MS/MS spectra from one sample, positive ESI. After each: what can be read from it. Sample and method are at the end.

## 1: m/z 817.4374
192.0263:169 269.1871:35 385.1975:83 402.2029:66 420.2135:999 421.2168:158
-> Composition C48H62N2NaO8+; not identified further. Another ion of the same compound would help confirm this. Confidence 0.90. Eluted at 5.4 min.
Peak assignments: 420.2135 C24H31NNaO4+; 402.2029 C24H29NNaO3+; 192.0263 C7H7NNaO4+

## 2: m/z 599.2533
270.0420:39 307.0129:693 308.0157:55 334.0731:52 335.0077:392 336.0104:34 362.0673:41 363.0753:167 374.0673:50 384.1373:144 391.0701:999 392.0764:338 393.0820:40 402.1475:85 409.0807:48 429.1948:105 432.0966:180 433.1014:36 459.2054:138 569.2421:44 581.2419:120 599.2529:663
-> Level 4: C28H33F2N8O5+. Eluted at 5.5 min.
Peak assignments: 599.2529 C28H33F2N8O5+ precursor; 581.2419 C28H31F2N8O4+ (loss of H2O); 569.2421 C27H31F2N8O4+ (loss of CH2O); 432.0966 C18H14F2N6O5+•; 391.0701 C14H9F2N8O4+; 362.0673 C18H9FN5O3+

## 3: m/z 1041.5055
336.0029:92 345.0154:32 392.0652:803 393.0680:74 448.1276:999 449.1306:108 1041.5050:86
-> Unassigned. Eluted at 5.5 min.

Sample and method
Organism: Alternaria
Instrument: Q Exactive
Extract: ethyl acetate
Material: fungal culture extract
Time: 3 weeks
Method: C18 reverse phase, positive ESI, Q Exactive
Study: Chemical and Genetic Fungal Diversity
Repository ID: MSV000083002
